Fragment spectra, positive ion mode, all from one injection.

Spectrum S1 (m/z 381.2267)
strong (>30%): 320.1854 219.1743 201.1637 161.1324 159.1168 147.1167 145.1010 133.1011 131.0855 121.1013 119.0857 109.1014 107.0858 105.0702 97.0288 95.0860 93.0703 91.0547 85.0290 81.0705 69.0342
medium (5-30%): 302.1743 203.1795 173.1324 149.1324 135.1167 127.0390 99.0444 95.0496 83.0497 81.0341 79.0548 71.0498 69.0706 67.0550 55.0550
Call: Ion formula C21H33O6+; adduct and structure open. Class: Prenol lipids. (p = 1.00). CE 27.5.
Assigned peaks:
  219.1743: C15H23O+
  203.1795: C15H23+
  201.1637: C15H21+
  173.1324: C13H17+
  161.1324: C12H17+
  159.1168: C12H15+
  149.1324: C11H17+
  147.1167: C11H15+
  145.1010: C11H13+
  135.1167: C10H15+
  133.1011: C10H13+
  131.0855: C10H11+
  127.0390: C6H7O3+
  121.1013: C9H13+
  119.0857: C9H11+
  109.1014: C8H13+
  107.0858: C8H11+
  105.0702: C8H9+
  99.0444: C5H7O2+
  97.0288: C5H5O2+
  95.0860: C7H11+
  95.0496: C6H7O+
  93.0703: C7H9+
  91.0547: C7H7+
  85.0290: C4H5O2+
  83.0497: C5H7O+
  81.0705: C6H9+
  81.0341: C5H5O+
  79.0548: C6H7+
  71.0498: C4H7O+
  69.0706: C5H9+
  69.0342: C4H5O+
  67.0550: C5H7+
  55.0550: C4H7+

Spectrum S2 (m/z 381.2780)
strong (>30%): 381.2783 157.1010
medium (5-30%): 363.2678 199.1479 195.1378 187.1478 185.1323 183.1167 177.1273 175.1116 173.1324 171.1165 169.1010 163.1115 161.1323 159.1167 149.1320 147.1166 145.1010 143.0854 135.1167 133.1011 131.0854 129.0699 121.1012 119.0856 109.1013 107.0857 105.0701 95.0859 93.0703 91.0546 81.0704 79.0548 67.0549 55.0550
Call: Ion formula C26H37O2+; adduct and structure open. (p = 0.99). CE 27.5.
Assigned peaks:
  381.2783: precursor
  363.2678: C26H35O+ loss of H2O
  199.1479: C15H19+
  195.1378: C12H19O2+
  187.1478: C14H19+
  185.1323: C14H17+
  183.1167: C14H15+
  177.1273: C12H17O+
  175.1116: C12H15O+
  173.1324: C13H17+
  171.1165: C13H15+
  169.1010: C13H13+
  163.1115: C11H15O+
  161.1323: C12H17+
  159.1167: C12H15+
  157.1010: C12H13+
  149.1320: C11H17+
  147.1166: C11H15+
  145.1010: C11H13+
  143.0854: C11H11+
  135.1167: C10H15+
  133.1011: C10H13+
  131.0854: C10H11+
  129.0699: C10H9+
  121.1012: C9H13+
  119.0856: C9H11+
  109.1013: C8H13+
  107.0857: C8H11+
  105.0701: C8H9+
  95.0859: C7H11+
  93.0703: C7H9+
  91.0546: C7H7+
  81.0704: C6H9+
  79.0548: C6H7+
  67.0549: C5H7+
  55.0550: C4H7+

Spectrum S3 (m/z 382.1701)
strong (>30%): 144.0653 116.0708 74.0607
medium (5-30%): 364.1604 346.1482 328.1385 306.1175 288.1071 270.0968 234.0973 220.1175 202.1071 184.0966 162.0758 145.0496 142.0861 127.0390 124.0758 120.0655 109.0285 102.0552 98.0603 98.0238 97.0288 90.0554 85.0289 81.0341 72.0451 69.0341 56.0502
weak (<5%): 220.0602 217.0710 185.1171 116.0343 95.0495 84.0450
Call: Ion formula C15H28NO10+; adduct and structure open. (p = 0.98). CE 27.5.
Assigned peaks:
  364.1604: C15H26NO9+ loss of H2O
  328.1385: C15H22NO7+ loss of 3 H2O
  306.1175: C12H20NO8+ loss of C3H8O2
  288.1071: C12H18NO7+ loss of C3H10O3
  270.0968: C12H16NO6+
  234.0973: C9H16NO6+
  220.1175: C9H18NO5+
  217.0710: C9H13O6+
  202.1071: C9H16NO4+
  185.1171: C10H17O3+
  184.0966: C9H14NO3+
  162.0758: C6H12NO4+
  145.0496: C6H9O4+
  144.0653: C6H10NO3+
  142.0861: C7H12NO2+
  127.0390: C6H7O3+
  124.0758: C7H10NO+
  120.0655: C4H10NO3+
  116.0708: C5H10NO2+
  116.0343: C4H6NO3+
  109.0285: C6H5O2+
  102.0552: C4H8NO2+
  98.0603: C5H8NO+
  98.0238: C4H4NO2+
  97.0288: C5H5O2+
  95.0495: C6H7O+
  90.0554: C3H8NO2+
  85.0289: C4H5O2+
  84.0450: C4H6NO+
  81.0341: C5H5O+
  74.0607: C3H8NO+
  72.0451: C3H6NO+
  69.0341: C4H5O+
  56.0502: C3H6N+

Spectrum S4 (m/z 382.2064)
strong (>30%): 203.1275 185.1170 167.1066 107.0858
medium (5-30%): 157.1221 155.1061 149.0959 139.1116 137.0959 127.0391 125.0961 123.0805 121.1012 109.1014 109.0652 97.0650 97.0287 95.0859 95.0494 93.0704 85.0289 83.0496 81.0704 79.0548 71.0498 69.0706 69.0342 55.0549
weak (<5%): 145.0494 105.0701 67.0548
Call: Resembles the [M+NH4]+ spectrum of Deoxyloganic acid (Not validated) (CC1CCC2C(C(=O)O)=COC(OC3OC(CO)C(O)C(O)C3O)C12, m/z 378.1759); the precursor differs by +H4. (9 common, 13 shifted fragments) That gives C16H28O9 ([M+NH4]+). Treat the relationship as a lead only. CE 27.5.
Assigned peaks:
  203.1275: C10H19O4+
  185.1170: C10H17O3+
  167.1066: C10H15O2+
  157.1221: C9H17O2+
  155.1061: C9H15O2+
  139.1116: C9H15O+
  137.0959: C9H13O+
  121.1012: C9H13+
  109.1014: C8H13+
  109.0652: C7H9O+
  107.0858: C8H11+
  105.0701: C8H9+
  95.0859: C7H11+
  95.0494: C6H7O+
  93.0704: C7H9+
  81.0704: C6H9+
  79.0548: C6H7+
  69.0706: C5H9+
  67.0548: C5H7+
  55.0549: C4H7+

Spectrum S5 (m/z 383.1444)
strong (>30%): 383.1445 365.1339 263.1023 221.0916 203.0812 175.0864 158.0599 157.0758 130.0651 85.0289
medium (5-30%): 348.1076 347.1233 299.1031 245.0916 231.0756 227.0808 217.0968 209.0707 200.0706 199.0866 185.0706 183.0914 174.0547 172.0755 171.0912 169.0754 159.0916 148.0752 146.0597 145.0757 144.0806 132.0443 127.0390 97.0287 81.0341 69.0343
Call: Likely formula C17H22N2O8 ([M+H]+, ion C17H23N2O8+). (p = 0.93). CE 27.5.
Assigned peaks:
  383.1445: precursor
  365.1339: C17H21N2O7+ loss of H2O
  348.1076: C17H18NO7+ loss of H2O + NH3
  347.1233: C17H19N2O6+ loss of 2 H2O
  299.1031: C16H15N2O4+ loss of CH8O4
  263.1023: C13H15N2O4+
  245.0916: C13H13N2O3+
  221.0916: C11H13N2O3+
  217.0968: C12H13N2O2+
  209.0707: C13H9N2O+
  203.0812: C11H11N2O2+
  200.0706: C12H10NO2+
  199.0866: C12H11N2O+
  185.0706: C11H9N2O+
  183.0914: C12H11N2+
  175.0864: C10H11N2O+
  174.0547: C10H8NO2+
  172.0755: C11H10NO+
  171.0912: C11H11N2+
  169.0754: C11H9N2+
  159.0916: C10H11N2+
  158.0599: C10H8NO+
  157.0758: C10H9N2+
  148.0752: C9H10NO+
  146.0597: C9H8NO+
  145.0757: C9H9N2+
  144.0806: C10H10N+
  132.0443: C8H6NO+
  130.0651: C9H8N+
  127.0390: C6H7O3+
  97.0287: C5H5O2+
  85.0289: C4H5O2+
  81.0341: C5H5O+
  69.0343: C4H5O+

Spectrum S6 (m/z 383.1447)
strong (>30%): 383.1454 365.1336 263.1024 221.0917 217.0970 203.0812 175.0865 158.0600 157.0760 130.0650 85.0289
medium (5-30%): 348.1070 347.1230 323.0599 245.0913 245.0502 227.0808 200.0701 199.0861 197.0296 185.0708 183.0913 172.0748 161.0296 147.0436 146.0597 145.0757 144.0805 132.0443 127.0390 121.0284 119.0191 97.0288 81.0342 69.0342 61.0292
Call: Likely formula C17H22N2O8 ([M+H]+, ion C17H23N2O8+). (p = 0.91). CE 27.5.
Assigned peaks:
  383.1454: precursor
  365.1336: C17H21N2O7+ loss of H2O
  348.1070: C17H18NO7+ loss of H2O + NH3
  347.1230: C17H19N2O6+ loss of 2 H2O
  263.1024: C13H15N2O4+
  221.0917: C11H13N2O3+
  217.0970: C12H13N2O2+
  203.0812: C11H11N2O2+
  200.0701: C12H10NO2+
  199.0861: C12H11N2O+
  197.0296: C5H9O8+
  185.0708: C11H9N2O+
  183.0913: C12H11N2+
  175.0865: C10H11N2O+
  172.0748: C11H10NO+
  158.0600: C10H8NO+
  157.0760: C10H9N2+
  147.0436: C9H7O2+
  146.0597: C9H8NO+
  145.0757: C9H9N2+
  144.0805: C10H10N+
  132.0443: C8H6NO+
  130.0650: C9H8N+
  127.0390: C6H7O3+
  121.0284: C7H5O2+
  97.0288: C5H5O2+
  85.0289: C4H5O2+
  81.0342: C5H5O+
  69.0342: C4H5O+
  61.0292: C2H5O2+

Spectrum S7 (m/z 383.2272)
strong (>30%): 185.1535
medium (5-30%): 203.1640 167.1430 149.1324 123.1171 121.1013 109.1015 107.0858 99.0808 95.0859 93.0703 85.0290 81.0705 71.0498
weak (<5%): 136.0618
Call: Likely formula C17H34O9 ([M+H]+, ion C17H35O9+). Class: Fatty Acyls. (p = 0.93). CE 27.5.
Assigned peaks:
  203.1640: C11H23O3+
  185.1535: C11H21O2+
  167.1430: C11H19O+
  149.1324: C11H17+
  123.1171: C9H15+
  121.1013: C9H13+
  109.1015: C8H13+
  107.0858: C8H11+
  99.0808: C6H11O+
  95.0859: C7H11+
  93.0703: C7H9+
  85.0290: C4H5O2+
  81.0705: C6H9+
  71.0498: C4H7O+

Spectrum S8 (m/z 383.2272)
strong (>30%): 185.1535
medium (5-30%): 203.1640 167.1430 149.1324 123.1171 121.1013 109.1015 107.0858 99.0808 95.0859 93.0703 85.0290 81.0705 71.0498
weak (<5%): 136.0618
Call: Likely formula C17H34O9 ([M+H]+, ion C17H35O9+). Class: Fatty Acyls. (p = 0.93). CE 27.5.
Assigned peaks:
  203.1640: C11H23O3+
  185.1535: C11H21O2+
  167.1430: C11H19O+
  149.1324: C11H17+
  123.1171: C9H15+
  121.1013: C9H13+
  109.1015: C8H13+
  107.0858: C8H11+
  99.0808: C6H11O+
  95.0859: C7H11+
  93.0703: C7H9+
  85.0290: C4H5O2+
  81.0705: C6H9+
  71.0498: C4H7O+
